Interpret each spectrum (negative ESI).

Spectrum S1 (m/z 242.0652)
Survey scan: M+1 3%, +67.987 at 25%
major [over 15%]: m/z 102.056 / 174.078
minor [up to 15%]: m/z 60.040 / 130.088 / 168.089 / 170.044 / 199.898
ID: Ion C8H13NNaO6-, likely [M-H+HCOONa]- of C7H13NO4; structure open. Likely class: Carboxylic acids and derivatives. This ion alone may not settle the call. (p = 0.92). It comes off at 37 s. Collision energy 37.

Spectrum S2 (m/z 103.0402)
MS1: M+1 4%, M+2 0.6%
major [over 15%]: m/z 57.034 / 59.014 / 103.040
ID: Peaks explained: 59.014 C2H3O2-, 57.034 C3H5O-. The ion is C4H7O3-. (p = 1.00). It comes off at 310 s. Collision energy 37.

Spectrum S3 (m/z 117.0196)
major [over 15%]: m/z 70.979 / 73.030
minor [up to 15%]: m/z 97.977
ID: Ion C4H5O4-, likely [M-H]- of C4H6O4; structure open. (p = 0.93). It comes off at 440 s. Collision energy 37.
Possible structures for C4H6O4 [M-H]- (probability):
  0.08 Succinic acid, O=C(O)CCC(=O)O
  0.05 2-(2-hydroxyoxiran-2-yl)acetic acid, O=C(O)CC1(O)CO1
  0.03 Methylmalonic acid, CC(C(=O)O)C(=O)O
  0.84 not listed

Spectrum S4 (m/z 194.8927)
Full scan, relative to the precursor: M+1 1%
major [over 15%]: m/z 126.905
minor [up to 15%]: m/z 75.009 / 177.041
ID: Unassigned. It comes off at 530 s. Collision energy 37.

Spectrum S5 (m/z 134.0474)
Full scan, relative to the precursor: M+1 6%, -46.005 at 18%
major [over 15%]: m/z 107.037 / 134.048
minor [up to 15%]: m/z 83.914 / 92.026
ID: The ion is C5H4N5-. (p = 1.00). It comes off at 112 s. Collision energy 37.

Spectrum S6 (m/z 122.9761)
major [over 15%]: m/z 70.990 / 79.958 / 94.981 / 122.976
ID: Ion C2H3O4S-, likely [M-H]- of C2H4O4S; structure open. (p = 0.98). It comes off at 396 s. Collision energy 37.
Possible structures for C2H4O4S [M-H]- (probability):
  0.48 Sulfoacetaldehyde, O=CCS(=O)(=O)O
  0.04 oxirane-2-sulfonic acid, O=S(=O)(O)C1CO1
  0.48 not listed

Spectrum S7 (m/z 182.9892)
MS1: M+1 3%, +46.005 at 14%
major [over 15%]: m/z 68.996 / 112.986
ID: The ion is C3HF6O2-. (p = 0.99). It comes off at 131 s. Collision energy 37.

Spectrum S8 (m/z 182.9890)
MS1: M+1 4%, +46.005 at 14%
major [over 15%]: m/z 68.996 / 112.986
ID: The ion is C3HF6O2-. (p = 0.99). It comes off at 33 s. Collision energy 37.

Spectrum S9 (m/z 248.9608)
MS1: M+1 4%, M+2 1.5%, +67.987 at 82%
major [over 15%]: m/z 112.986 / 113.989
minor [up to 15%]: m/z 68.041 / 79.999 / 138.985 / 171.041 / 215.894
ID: No annotation. It comes off at 252 s. Collision energy 37.

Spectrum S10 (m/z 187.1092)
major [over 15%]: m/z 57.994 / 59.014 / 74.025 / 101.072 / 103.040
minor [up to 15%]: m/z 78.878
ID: Assigned ions: 103.040 C4H7O3-, 101.072 C4H9N2O-, 74.025 C2H4NO2-, 59.014 C2H3O2-, 57.994 CNO2-. Ion C8H15N2O3-, likely [M-H]- of C8H16N2O3; structure open. Likely class: Carboxylic acids and derivatives. (p = 0.95). It comes off at 363 s. Collision energy 37.

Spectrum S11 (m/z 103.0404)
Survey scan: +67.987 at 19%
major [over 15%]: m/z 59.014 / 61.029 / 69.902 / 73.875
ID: Fragment formulas: 61.029 C2H5O2-, 59.014 C2H3O2-. The ion is C4H7O3-. (p = 1.00). It comes off at 111 s. Collision energy 37.

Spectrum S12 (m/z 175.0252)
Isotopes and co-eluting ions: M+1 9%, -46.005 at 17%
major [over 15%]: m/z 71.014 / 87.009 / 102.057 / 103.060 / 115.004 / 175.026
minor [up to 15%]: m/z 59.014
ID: The ion is C6H7O6-. (p = 1.00). It comes off at 583 s. Collision energy 37.

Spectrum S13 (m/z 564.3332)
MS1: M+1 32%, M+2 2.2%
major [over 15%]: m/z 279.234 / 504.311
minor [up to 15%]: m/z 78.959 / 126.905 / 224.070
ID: Level 3: LPC 18:2 | C26H50NO7P | [M+HCOO]-. The chain is known only by its carbons and double bonds. It comes off at 92 s. Collision energy 37.

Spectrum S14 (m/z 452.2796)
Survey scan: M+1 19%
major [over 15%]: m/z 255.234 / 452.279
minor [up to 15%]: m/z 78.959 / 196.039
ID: Fragments: 255.234 C16H31O2-, 196.039 C5H11NO5P-, 78.959 O3P-. Lipid: LPE 16:0 (C21H44NO7P, [M-H]-). It comes off at 93 s. Collision energy 37.

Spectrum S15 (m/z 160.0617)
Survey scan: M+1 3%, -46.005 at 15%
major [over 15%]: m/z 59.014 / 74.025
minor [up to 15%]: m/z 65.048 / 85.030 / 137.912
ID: Main product ions: 85.030 C4H5O2-, 74.025 C2H4NO2-, 59.014 C2H3O2-. The ion is C6H10NO4-. (p = 1.00). It comes off at 36 s. Collision energy 37.

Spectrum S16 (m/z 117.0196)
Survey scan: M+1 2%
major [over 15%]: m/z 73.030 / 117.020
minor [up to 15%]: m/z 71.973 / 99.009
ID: Ion C4H5O4-, likely [M-H]- of C4H6O4; structure open. (p = 0.92). It comes off at 400 s. Collision energy 37.
Possible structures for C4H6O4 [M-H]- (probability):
  0.08 Succinic acid, O=C(O)CCC(=O)O
  0.07 CC(O)C(=O)C(=O)O
  0.03 Methylmalonic acid, CC(C(=O)O)C(=O)O
  0.82 not listed

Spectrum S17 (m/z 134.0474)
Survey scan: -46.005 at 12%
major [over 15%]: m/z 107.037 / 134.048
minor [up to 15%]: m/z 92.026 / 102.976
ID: The ion is C5H4N5-. (p = 1.00). It comes off at 63 s. Collision energy 37.

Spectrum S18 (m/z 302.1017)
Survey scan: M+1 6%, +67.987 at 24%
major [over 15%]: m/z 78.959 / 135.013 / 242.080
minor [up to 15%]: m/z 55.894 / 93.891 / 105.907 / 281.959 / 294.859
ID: The ion is C9H21NO8P-. (p = 0.97). It comes off at 309 s. Collision energy 37.

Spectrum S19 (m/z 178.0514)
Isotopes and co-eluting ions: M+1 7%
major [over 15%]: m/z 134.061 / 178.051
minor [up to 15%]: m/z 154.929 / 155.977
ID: Ion C9H8NO3-, likely [M-H]- of C9H9NO3; structure open. (p = 0.92). It comes off at 355 s. Collision energy 37.
Possible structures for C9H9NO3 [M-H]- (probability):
  0.30 4-Acetamidobenzoic acid, CC(=O)Nc1ccc(C(=O)O)cc1
  0.05 Hippuric acid, O=C(O)CNC(=O)c1ccccc1
  0.65 not listed

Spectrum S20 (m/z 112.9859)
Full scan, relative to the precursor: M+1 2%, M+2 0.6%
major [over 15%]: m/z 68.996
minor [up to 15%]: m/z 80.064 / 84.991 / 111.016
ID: Ion C2F3O2-, likely [M-H]- of C2HF3O2; structure open. (p = 0.99). It comes off at 550 s. Collision energy 37.
Possible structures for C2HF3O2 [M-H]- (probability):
  0.49 Trifluoroacetic acid, O=C(O)C(F)(F)F
  0.16 2,2-difluoro-2-hydroxyacetyl fluoride, O=C(F)C(O)(F)F
  0.35 not listed

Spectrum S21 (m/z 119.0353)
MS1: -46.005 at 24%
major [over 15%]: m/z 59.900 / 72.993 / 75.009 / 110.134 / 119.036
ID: The ion is C4H7O4-. (p = 1.00). It comes off at 90 s. Collision energy 37.

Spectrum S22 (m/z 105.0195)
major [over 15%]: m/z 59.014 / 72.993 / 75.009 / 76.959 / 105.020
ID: Main product ions: 75.009 C2H3O3-, 72.993 C2HO3-, 59.014 C2H3O2-. The ion is C3H5O4-. (p = 1.00). It comes off at 399 s. Collision energy 37.

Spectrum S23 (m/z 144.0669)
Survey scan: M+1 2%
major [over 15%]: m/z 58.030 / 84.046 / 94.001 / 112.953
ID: Main product ions: 84.046 C4H6NO-, 58.030 C2H4NO-. The ion is C6H10NO3-. (p = 1.00). It comes off at 468 s. Collision energy 37.

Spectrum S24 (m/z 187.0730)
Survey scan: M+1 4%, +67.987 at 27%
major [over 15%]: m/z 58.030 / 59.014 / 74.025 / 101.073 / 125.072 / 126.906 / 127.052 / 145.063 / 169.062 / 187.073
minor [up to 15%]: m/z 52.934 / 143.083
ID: [M-H]- of C7H12N2O4. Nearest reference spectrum Aceglutamide, CC(=O)NC(CCC(N)=O)C(=O)O; the fit is partial, so an isomer is as likely. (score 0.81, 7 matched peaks). It comes off at 496 s. Collision energy 37.

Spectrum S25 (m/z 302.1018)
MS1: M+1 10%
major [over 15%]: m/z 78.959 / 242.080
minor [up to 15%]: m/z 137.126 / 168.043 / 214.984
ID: Main product ions: 242.080 C7H17NO6P-, 168.043 C4H11NO4P-, 78.959 O3P-. The ion is C9H21NO8P-. Likely class: Organic phosphoric acids and derivatives. (p = 1.00). It comes off at 338 s. Collision energy 37.
Possible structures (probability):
  0.28 Glycero-3-phosphocholine, C[N+](C)(C)CCOP(=O)([O-])OCC(O)CO as [M+HCOO]-
  0.09 CN(C)CCOP(=O)(O)OCC(O)CO as [M+CH3COO]-
  0.05 beta-glycerylphosphocholine, C[N+](C)(C)CCOP(=O)([O-])OC(CO)CO as [M+HCOO]-
  0.58 not listed

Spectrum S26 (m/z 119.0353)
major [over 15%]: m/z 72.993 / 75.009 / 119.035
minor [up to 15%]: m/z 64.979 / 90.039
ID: The ion is C4H7O4-. (p = 1.00). It comes off at 405 s. Collision energy 37.

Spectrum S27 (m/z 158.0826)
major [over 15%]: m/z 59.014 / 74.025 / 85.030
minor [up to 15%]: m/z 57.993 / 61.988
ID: Fragment formulas: 85.030 C4H5O2-, 74.025 C2H4NO2-, 59.014 C2H3O2-, 57.993 CNO2-. Ion C7H12NO3-, likely [M-H]- of C7H13NO3; structure open. (p = 0.99). It comes off at 87 s. Collision energy 37.

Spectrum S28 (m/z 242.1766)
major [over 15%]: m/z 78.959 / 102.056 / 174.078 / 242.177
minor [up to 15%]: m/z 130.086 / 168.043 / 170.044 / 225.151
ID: Ion C13H24NO3-, likely [M-H]- of C13H25NO3; structure open. (p = 0.93). It comes off at 300 s. Collision energy 37.

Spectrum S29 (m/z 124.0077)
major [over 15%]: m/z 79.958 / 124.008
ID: Ion C2H6NO3S-, likely [M-H]- of C2H7NO3S; structure open. (p = 0.97). It comes off at 403 s. Collision energy 37.
Possible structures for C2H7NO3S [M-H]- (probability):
  0.30 Taurine, NCCS(=O)(=O)O
  0.70 not listed

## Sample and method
Organism: Mus musculus
MS platform: Thermo Q Exactive Plus Orbitrap
Run details: treatment: 5 mM glutamine resupply after glutamine-free medium; time: 60 min after glutamine; material: primary hepatocytes; genotype: wild type; chromatography: Other; HILICpak VT50 2D column (150 mm x 2.0 mm, 5 µm particle size, Shodex, Japan)
Title: GLS2KO vs WT mouse hepatocytes
